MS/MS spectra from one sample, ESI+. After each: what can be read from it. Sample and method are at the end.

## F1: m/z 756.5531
Major (>25%) at m/z 184.0731 [C5H15NO4P+].
Moderate (5-25%) at m/z 756.5530 [C42H79NO8P+ precursor] 124.9998 [C2H6O4P+] 86.0969 [C5H12N+].
Minor (<5%) at m/z 185.0767 184.0473 104.1072 71.0736 60.0815.
Call: Lipid: PC 34:3 (C42H78NO8P, [M+H]+). It comes off at 11.9 min.

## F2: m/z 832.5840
Major (>25%) at m/z 184.0730 [C5H15NO4P+].
Moderate (5-25%) at m/z 832.5842 [C48H83NO8P+ precursor] 124.9998 [C2H6O4P+] 86.0969 [C5H12N+].
Minor (<5%) at m/z 185.0764 184.0472 104.1074 98.9843 71.0737 60.0815.
Call: Level 3: PC 40:7 | C48H82NO8P | [M+H]+. Only the total of carbons and double bonds is known. It comes off at 11.9 min.

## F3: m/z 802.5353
Major (>25%) at m/z 802.5342 [C44H78NNaO8P+ precursor] 619.4689 [C32H69NaO7P+] 184.0732 146.9815 [C2H5NaO4P+] 86.0969 [C5H12N+].
Moderate (5-25%) at m/z 743.4619 [C41H69NaO8P+ (C3H9N lost)] 620.4733 313.2727 124.9998 117.0703 [C9H9+] 95.0859 [C7H11+] 93.0702 [C7H9+] 91.0546 [C7H7+] 81.0704 [C6H9+] 79.0550 [C6H7+] 71.0862 [C5H11+] 71.0736 67.0549 [C5H7+] 57.0706 [C4H9+].
Minor (<5%) at m/z 744.4636 487.2230 185.0770 131.0858 [C10H11+] 119.0857 109.1016 [C8H13+] 105.0706 [C8H9+] 85.1017 [C6H13+] 83.0860 [C6H11+].
Call: Ion formula C44H78NNaO8P+; adduct and structure open. Class: Glycerophospholipids. Estimated probability 0.97. It comes off at 12.0 min.

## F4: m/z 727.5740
Major (>25%) at m/z 184.0732 [C5H15NO4P+].
Moderate (5-25%) at m/z 124.9999 [C2H6O4P+] 119.0856 [C9H11+] 86.0969 [C5H12N+].
Minor (<5%) at m/z 727.5634 668.4418 120.0889 104.1070 60.0816.
Call: [M+H]+ of SM 36:3;O2, C41H79N2O6P (rule-based lipid annotation). It comes off at 12.1 min.

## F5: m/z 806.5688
Major (>25%) at m/z 184.0730 [C5H15NO4P+].
Moderate (5-25%) at m/z 806.5683 [C46H81NO8P+ precursor] 124.9998 [C2H6O4P+] 86.0969 [C5H12N+].
Minor (<5%) at m/z 185.0767 104.1074 71.0735 60.0815.
Call: Fragments are those of a phosphatidylcholine. Mass fits PC 38:6, C46H80NO8P, as [M+H]+. It comes off at 12.1 min.

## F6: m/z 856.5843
Major (>25%) at m/z 184.0731 [C5H15NO4P+].
Moderate (5-25%) at m/z 856.5901 [C50H83NO8P+ precursor] 124.9998 [C2H6O4P+] 86.0969 [C5H12N+].
Minor (<5%) at m/z 185.0766 71.0736 60.0815.
Call: Lipid: PC 42:9 (C50H82NO8P, [M+H]+). It comes off at 12.2 min.

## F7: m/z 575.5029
Major (>25%) at m/z 575.5031 [C37H67O4+ precursor] 95.0860 [C7H11+] 81.0704 [C6H9+] 67.0550 [C5H7+].
Moderate (5-25%) at m/z 279.2321 [C18H31O2+] 123.1170 [C9H15+] 121.1012 [C9H13+] 109.1012 [C8H13+] 107.0856 [C8H11+] 97.1015 [C7H13+] 93.0702 [C7H9+] 92.0207 85.1018 [C6H13+] 83.0861 [C6H11+] 79.0549 [C6H7+] 71.0862 [C5H11+] 69.0706 [C5H9+] 57.0707 [C4H9+] 55.0550 [C4H7+].
Minor (<5%) at m/z 559.4690 163.1479 [C12H19+] 147.1165 [C11H15+] 137.1329 [C10H17+] 135.1171 [C10H15+] 119.0857 [C9H11+] 91.0547 [C7H7+] 63.9453 63.9422.
Call: C37H67O4+; most likely C37H68O5 as [M+H-H2O]+. No structure assigned. Class: Glycerolipids. Estimated probability 0.93. It comes off at 12.4 min.

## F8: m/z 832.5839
Major (>25%) at m/z 184.0731 [C5H15NO4P+].
Moderate (5-25%) at m/z 832.5841 [C48H83NO8P+ precursor] 124.9998 [C2H6O4P+] 86.0969 [C5H12N+].
Minor (<5%) at m/z 185.0766 104.1072 71.0736 60.0816 [C3H10N+].
Call: PC 40:7, C48H82NO8P, [M+H]+; phosphatidylcholine by its class-specific fragments. It comes off at 12.4 min.

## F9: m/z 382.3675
Major (>25%) at m/z 382.3671 [C24H48NO2+ precursor] 326.3412 282.3152 [C19H40N+] 92.0221 70.0657 [C4H8N+] 57.0342 [C3H5O+].
Moderate (5-25%) at m/z 308.3299 217.0185 170.1516 116.9681 92.0169 87.0444 [C4H7O2+] 69.0706 [C5H9+].
Minor (<5%) at m/z 270.1730 267.7764 83.0862 [C6H11+] 65.9718.
Call: Ion formula C24H48NO2+; adduct and structure open. Estimated probability 0.99. It comes off at 12.5 min.
Possible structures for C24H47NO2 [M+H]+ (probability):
  N,N-bis(oxiran-2-ylmethyl)octadecan-1-amine, CCCCCCCCCCCCCCCCCCN(CC1CO1)CC1CO1: 31%
  N-octadecyl-N-(oxiran-2-ylmethyl)propanamide, CCCCCCCCCCCCCCCCCCN(CC1CO1)C(=O)CC: 4%
  none of these: 65%

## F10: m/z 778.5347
Major (>25%) at m/z 778.5361 [C42H78NNaO8P+ precursor] 184.0733 146.9816 [C2H5NaO4P+] 86.0970 [C5H12N+].
Moderate (5-25%) at m/z 719.4601 595.4695 573.4872 [C35H66NaO4+] 124.9999 121.1014 [C9H13+] 95.0860 [C7H11+] 93.0702 [C7H9+] 81.0704 [C6H9+] 79.0549 [C6H7+] 71.0736 67.0548 [C5H7+] 57.0707 [C4H9+].
Minor (<5%) at m/z 574.4931 463.2223 135.1172 123.1172 109.1013 107.0858 [C8H11+] 105.0703 92.0202 91.0548 85.1017 83.0861 71.0863.
Call: C42H78NNaO8P+; most likely C42H78NO8P as [M+Na]+. No structure assigned. Class: Glycerophospholipids. Estimated probability 0.96. It comes off at 12.5 min.

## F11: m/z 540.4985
Major (>25%) at m/z 540.4979 [C33H66NO4+ precursor] 85.0289 [C4H5O2+].
Moderate (5-25%) at m/z 60.0815 [C3H10N+].
Minor (<5%) at m/z 144.1021 95.0859 92.0213 89.0602 81.0706 73.0291 71.0862 60.0560 57.0706.
Call: Level 3: CAR 26:0 | C33H65NO4 | [M+H]+. It comes off at 12.6 min.

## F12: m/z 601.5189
Major (>25%) at m/z 601.5189 [C39H69O4+ precursor] 95.0859 [C7H11+] 81.0704 [C6H9+] 69.0706 [C5H9+] 67.0549 [C5H7+].
Moderate (5-25%) at m/z 217.0177 135.1172 [C10H15+] 123.1169 [C9H15+] 121.1013 [C9H13+] 109.1013 [C8H13+] 107.0861 [C8H11+] 97.1015 [C7H13+] 93.0703 [C7H9+] 83.0860 [C6H11+] 79.0548 [C6H7+] 57.0706 [C4H9+] 55.0550 [C4H7+].
Minor (<5%) at m/z 149.1325 [C11H17+] 147.1175 [C11H15+] 137.1323 [C10H17+] 133.1015 [C10H13+] 119.0862 [C9H11+] 105.0700 [C8H9+] 97.0650 [C6H9O+] 91.0548 [C7H7+] 85.1018 [C6H13+] 73.0291 [C3H5O2+] 71.0862 [C5H11+].
Call: C39H69O4+; most likely C39H70O5 as [M+H-H2O]+. No structure assigned. Class: Glycerolipids. Estimated probability 0.91. It comes off at 12.6 min.

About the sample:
Sample origin: Homo sapiens
Mass spectrometer: Q-Exactive MS
Study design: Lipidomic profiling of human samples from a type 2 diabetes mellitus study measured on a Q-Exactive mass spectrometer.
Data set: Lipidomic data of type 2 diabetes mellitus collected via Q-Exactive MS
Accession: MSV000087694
